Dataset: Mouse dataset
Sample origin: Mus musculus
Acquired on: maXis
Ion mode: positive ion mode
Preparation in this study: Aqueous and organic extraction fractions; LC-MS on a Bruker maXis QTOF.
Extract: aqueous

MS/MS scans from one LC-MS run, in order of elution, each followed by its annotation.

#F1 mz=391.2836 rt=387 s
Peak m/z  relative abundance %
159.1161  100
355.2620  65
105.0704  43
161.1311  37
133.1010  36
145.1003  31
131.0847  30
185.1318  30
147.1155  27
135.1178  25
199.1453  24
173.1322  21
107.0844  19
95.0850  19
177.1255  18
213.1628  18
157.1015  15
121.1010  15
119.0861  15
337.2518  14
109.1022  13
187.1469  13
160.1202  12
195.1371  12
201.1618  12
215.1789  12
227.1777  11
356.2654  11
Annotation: Ion C24H39O4+, likely [M+H]+ of C24H38O4; structure open. (p = 0.80).
Peak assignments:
- 95.0850 = C7H11+
- 105.0704 = C8H9+
- 107.0844 = C8H11+
- 109.1022 = C8H13+
- 119.0861 = C9H11+
- 121.1010 = C9H13+
- 131.0847 = C10H11+
- 133.1010 = C10H13+
- 145.1003 = C11H13+
- 147.1155 = C11H15+
- 157.1015 = C12H13+
- 159.1161 = C12H15+
- 161.1311 = C12H17+
- 173.1322 = C13H17+
- 177.1255 = C12H17O+
- 185.1318 = C14H17+
- 187.1469 = C14H19+
- 195.1371 = C12H19O2+
- 201.1618 = C15H21+
- 213.1628 = C16H21+
- 215.1789 = C16H23+
- 227.1777 = C17H23+
- 337.2518 = C24H33O+ (loss of 3 H2O)
- 355.2620 = C24H35O2+ (loss of 2 H2O)
Structure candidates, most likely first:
- 16% CC(CCC(=O)O)C1CCC2C3CC(=O)C4CC(O)CCC4(C)C3CCC12C as [M+H]+
- 6% 3beta,7beta-Dihydroxychol-5-en-24-oic Acid, CC(CCC(=O)O)C1CCC2C3C(O)C=C4CC(O)CCC4(C)C3CCC12C as [M+H]+
- 4% Muricholic acid, CC(CCC(=O)O)C1CCC2C3C(O)C(O)C4CC(O)CCC4(C)C3CCC12C as [M+H-H2O]+
- 4% 12alpha-hydroxy-3-oxo-5beta-cholan-24-oate, CC(CCC(=O)O)C1CCC2C3CCC4CC(=O)CCC4(C)C3CC(O)C12C as [M+H]+
- 70% something else

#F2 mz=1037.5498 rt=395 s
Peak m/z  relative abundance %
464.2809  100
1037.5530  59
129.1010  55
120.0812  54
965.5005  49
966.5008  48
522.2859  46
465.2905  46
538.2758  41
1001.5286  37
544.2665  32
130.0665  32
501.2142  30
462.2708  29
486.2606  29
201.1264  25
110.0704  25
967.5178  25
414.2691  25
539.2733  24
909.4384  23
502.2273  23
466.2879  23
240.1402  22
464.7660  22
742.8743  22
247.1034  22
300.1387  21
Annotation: Ion formula C52H90KN2O12S2+; adduct and structure open. This ion alone may not settle the call. (p = 0.90).
Peak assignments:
- 130.0665 = C6H12NS+
- 201.1264 = C14H17O+
- 240.1402 = C13H22NOS+
- 247.1034 = C8H20KN2O4+
- 965.5005 = C48H82KN2O11S2+ (loss of C4H8O)
- 966.5008 = C52H81KNO9S2+ (loss of H9NO3)
- 1001.5286 = C52H86KN2O10S2+ (loss of 2 H2O)
- 1037.5530 = C52H90KN2O12S2+ (precursor)

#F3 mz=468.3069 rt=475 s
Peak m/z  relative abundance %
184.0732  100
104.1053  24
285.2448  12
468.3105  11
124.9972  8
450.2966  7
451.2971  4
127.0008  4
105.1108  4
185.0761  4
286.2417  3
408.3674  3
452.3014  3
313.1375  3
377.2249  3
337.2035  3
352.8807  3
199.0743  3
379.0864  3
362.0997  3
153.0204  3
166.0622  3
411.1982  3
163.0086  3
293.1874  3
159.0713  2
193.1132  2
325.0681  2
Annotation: Level 3: LPC 14:0 | C22H46NO7P | [M+H]+.
Peak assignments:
- 104.1053 = C5H14NO+
- 127.0008 = C5H3O4+
- 450.2966 = C22H45NO6P+ (loss of H2O)
- 468.3105 = C22H47NO7P+ (precursor)

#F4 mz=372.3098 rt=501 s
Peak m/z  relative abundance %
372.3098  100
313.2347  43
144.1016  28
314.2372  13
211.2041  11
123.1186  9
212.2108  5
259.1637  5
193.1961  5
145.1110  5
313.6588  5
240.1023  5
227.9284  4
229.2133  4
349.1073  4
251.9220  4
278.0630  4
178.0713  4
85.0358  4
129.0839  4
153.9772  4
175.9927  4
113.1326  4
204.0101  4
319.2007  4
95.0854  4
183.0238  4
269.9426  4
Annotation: Ion formula C21H42NO4+; adduct and structure open. (p = 0.96).
Peak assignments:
- 95.0854 = C7H11+
- 113.1326 = C8H17+
- 144.1016 = C7H14NO2+
- 193.1961 = C14H25+
- 211.2041 = C14H27O+
- 229.2133 = C14H29O2+
- 313.2347 = C18H33O4+ (loss of C3H9N)
- 372.3098 = C21H42NO4+ (precursor)

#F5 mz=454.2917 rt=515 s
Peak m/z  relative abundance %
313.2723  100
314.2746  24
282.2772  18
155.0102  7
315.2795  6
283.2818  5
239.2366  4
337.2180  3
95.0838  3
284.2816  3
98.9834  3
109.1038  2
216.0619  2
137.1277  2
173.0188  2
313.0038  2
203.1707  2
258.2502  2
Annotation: Level 3: LPE 16:0 | C21H44NO7P | [M+H]+.
Peak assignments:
- 155.0102 = C3H8O5P+
- 239.2366 = C16H31O+
- 282.2772 = C18H36NO+
- 313.2723 = C19H37O3+

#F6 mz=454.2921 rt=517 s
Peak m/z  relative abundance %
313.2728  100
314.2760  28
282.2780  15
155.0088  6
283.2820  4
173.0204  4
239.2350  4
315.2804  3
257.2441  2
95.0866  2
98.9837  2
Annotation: Level 3: LPE 16:0 | C21H44NO7P | [M+H]+. Branching and the place of the chain on the backbone are not determined.
Peak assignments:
- 155.0088 = C3H8O5P+
- 282.2780 = C18H36NO+
- 313.2728 = C19H37O3+

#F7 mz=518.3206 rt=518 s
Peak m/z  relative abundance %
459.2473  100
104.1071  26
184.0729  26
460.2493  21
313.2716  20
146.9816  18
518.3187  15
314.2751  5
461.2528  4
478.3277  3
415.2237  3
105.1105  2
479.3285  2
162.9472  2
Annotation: Lipid LPC 16:0 (C24H50NO7P, [M+Na]+); chains and positions are not fixed. (p = 0.96).
Peak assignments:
- 104.1071 = C5H14NO+
- 146.9816 = C2H5NaO4P+
- 313.2716 = C19H37O3+
- 459.2473 = C21H41NaO7P+ (loss of C3H9N)
- 518.3187 = C24H50NNaO7P+ (precursor)

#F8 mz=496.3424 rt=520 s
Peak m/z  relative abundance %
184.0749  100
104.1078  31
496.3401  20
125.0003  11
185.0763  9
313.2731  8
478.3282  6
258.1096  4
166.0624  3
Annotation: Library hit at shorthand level: LPC 16:0 | C24H50NO7P | [M+H]+. The spectrum gives chain length, not branching or attachment site.
Peak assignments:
- 104.1078 = C5H14NO+
- 125.0003 = C2H6O4P+
- 166.0624 = C5H13NO3P+
- 184.0749 = C12H10NO+
- 313.2731 = C19H37O3+
- 478.3282 = C24H49NO6P+ (loss of H2O)
- 496.3401 = C24H51NO7P+ (precursor)

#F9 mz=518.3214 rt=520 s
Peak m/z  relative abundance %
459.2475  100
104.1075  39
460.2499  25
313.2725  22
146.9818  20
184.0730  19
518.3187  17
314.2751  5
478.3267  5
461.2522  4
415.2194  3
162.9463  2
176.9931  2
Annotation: Lipid LPC 16:0 (C24H50NO7P, [M+Na]+); chains and positions are not fixed. (p = 0.96).
Peak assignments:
- 104.1075 = C5H14NO+
- 146.9818 = C2H5NaO4P+
- 313.2725 = C19H37O3+
- 459.2475 = C21H41NaO7P+ (loss of C3H9N)
- 518.3187 = C24H50NNaO7P+ (precursor)

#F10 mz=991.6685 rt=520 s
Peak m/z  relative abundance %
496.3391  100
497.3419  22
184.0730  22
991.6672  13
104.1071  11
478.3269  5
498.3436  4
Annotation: Ion formula C48H101N2O14P2+; adduct and structure open. (p = 0.98).
Peak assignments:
- 104.1071 = C5H14NO+
- 184.0730 = C5H15NO4P+
- 991.6672 = C48H101N2O14P2+ (precursor)

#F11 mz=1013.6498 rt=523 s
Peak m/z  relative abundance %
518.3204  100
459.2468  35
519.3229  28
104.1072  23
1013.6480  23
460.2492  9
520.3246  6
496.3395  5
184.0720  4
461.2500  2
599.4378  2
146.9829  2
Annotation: Ion formula C48H100N2NaO14P2+; adduct and structure open. Likely class: Glycerophospholipids. (p = 0.99).
Peak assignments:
- 104.1072 = C5H14NO+
- 1013.6480 = C48H100N2NaO14P2+ (precursor)

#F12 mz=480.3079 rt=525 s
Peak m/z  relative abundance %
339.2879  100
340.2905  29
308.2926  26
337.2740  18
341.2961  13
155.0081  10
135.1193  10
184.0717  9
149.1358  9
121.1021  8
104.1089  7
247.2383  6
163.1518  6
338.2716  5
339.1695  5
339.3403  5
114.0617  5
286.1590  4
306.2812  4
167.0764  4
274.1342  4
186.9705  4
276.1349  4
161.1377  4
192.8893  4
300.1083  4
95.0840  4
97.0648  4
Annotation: Ion formula C23H47NO7P+; adduct and structure open. (p = 0.98).
Peak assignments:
- 121.1021 = C9H13+
- 184.0717 = C5H15NO4P+
- 276.1349 = C12H23NO4P+
- 308.2926 = C20H38NO+
- 337.2740 = C21H37O3+
- 339.2879 = C21H39O3+

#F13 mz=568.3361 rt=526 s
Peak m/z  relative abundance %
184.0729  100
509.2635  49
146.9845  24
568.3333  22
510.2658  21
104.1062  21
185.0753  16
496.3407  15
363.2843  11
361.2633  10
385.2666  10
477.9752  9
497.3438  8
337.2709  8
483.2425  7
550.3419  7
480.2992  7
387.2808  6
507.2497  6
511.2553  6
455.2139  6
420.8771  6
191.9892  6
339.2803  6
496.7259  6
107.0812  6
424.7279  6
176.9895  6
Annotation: Ion formula C28H52NNaO7P+; adduct and structure open. Likely class: Glycerophospholipids. This ion alone may not settle the call. (p = 0.98).
Peak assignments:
- 104.1062 = C5H14NO+
- 146.9845 = C4H4O4P+
- 363.2843 = C21H40NaO3+
- 455.2139 = C21H37NaO7P+
- 483.2425 = C23H41NaO7P+ (loss of C5H11N)
- 496.3407 = C24H51NO7P+ (loss of C4HNa)
- 509.2635 = C25H43NaO7P+ (loss of C3H9N)
- 568.3333 = C28H52NNaO7P+ (precursor)

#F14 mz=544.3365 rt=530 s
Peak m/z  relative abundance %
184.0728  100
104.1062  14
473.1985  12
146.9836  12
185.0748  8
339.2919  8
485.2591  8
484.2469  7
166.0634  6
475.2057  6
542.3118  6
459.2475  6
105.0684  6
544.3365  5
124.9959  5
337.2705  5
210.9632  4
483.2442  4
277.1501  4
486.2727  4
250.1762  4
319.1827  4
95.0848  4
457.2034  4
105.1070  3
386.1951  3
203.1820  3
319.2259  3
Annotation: Ion formula C26H52NNaO7P+; adduct and structure open. Likely class: Glycerophospholipids. This ion alone may not settle the call. (p = 0.97).
Peak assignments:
- 104.1062 = C5H14NO+
- 146.9836 = C4H4O4P+
- 250.1762 = C13H25NNaO2+
- 459.2475 = C21H41NaO7P+ (loss of C5H11N)
- 485.2591 = C23H43NaO7P+ (loss of C3H9N)
- 544.3365 = C26H52NNaO7P+ (precursor)

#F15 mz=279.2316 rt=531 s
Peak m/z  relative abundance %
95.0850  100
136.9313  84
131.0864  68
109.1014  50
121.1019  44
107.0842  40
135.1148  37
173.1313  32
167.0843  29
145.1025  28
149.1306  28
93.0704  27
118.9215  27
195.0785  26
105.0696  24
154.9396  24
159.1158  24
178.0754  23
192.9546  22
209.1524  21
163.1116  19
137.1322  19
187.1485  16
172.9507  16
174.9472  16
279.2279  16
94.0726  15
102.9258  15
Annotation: Ion formula C18H31O2+; adduct and structure open. (p = 0.90).
Peak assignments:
- 93.0704 = C7H9+
- 95.0850 = C7H11+
- 105.0696 = C8H9+
- 107.0842 = C8H11+
- 109.1014 = C8H13+
- 121.1019 = C9H13+
- 131.0864 = C10H11+
- 135.1148 = C10H15+
- 137.1322 = C10H17+
- 149.1306 = C11H17+
- 163.1116 = C11H15O+
- 209.1524 = C13H21O2+ (loss of C5H10)
- 279.2279 = C18H31O2+ (precursor)

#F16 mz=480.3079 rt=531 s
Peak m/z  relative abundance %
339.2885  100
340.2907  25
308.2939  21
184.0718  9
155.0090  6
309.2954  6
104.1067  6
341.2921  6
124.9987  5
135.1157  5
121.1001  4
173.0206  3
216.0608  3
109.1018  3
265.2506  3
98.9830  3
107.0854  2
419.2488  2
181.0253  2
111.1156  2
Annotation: Ion formula C23H47NO7P+; adduct and structure open. (p = 1.00).
Peak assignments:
- 104.1067 = C5H14NO+
- 124.9987 = C2H6O4P+
- 135.1157 = C10H15+
- 155.0090 = C3H8O5P+
- 184.0718 = C5H15NO4P+
- 308.2939 = C20H38NO+
- 339.2885 = C21H39O3+

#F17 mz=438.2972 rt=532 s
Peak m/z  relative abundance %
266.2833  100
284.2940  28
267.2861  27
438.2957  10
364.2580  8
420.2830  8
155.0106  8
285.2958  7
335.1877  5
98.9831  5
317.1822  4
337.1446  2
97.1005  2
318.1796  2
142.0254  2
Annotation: C21H44NO6P, [M+H]+: LPE O-16:1 or an isomer (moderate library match).
Peak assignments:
- 97.1005 = C7H13+
- 98.9831 = H4O4P+
- 142.0254 = C2H9NO4P+
- 266.2833 = C18H36N+
- 284.2940 = C18H38NO+
- 364.2580 = C18H39NO4P+ (loss of C3H6O2)
- 420.2830 = C21H43NO5P+ (loss of H2O)
- 438.2957 = C21H45NO6P+ (precursor)

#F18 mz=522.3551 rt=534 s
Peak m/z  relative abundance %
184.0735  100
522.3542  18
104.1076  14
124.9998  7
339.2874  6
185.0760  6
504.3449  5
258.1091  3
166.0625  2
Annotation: [M+H]+ of LPC 18:1, C26H52NO7P (rule-based lipid annotation).
Peak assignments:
- 104.1076 = C5H14NO+
- 124.9998 = C2H6O4P+
- 339.2874 = C21H39O3+
- 504.3449 = C26H51NO6P+ (loss of H2O)
- 522.3542 = C26H53NO7P+ (precursor)

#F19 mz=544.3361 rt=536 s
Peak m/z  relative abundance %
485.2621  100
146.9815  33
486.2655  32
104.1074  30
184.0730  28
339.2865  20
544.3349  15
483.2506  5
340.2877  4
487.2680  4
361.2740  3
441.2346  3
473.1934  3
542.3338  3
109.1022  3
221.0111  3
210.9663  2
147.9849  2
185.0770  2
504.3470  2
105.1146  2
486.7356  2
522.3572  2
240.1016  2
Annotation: Ion C26H52NNaO7P+, likely [M+Na]+ of C26H52NO7P; structure open. (p = 0.96).
Peak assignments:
- 104.1074 = C5H14NO+
- 146.9815 = C2H5NaO4P+
- 485.2621 = C23H43NaO7P+ (loss of C3H9N)
- 544.3349 = C26H52NNaO7P+ (precursor)

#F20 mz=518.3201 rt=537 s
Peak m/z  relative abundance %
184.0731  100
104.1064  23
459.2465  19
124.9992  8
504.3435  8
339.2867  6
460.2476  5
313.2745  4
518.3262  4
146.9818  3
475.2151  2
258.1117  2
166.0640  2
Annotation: Ion formula C24H50NNaO7P+; adduct and structure open. (p = 1.00).
Peak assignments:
- 104.1064 = C5H14NO+
- 313.2745 = C19H37O3+
- 459.2465 = C21H41NaO7P+ (loss of C3H9N)
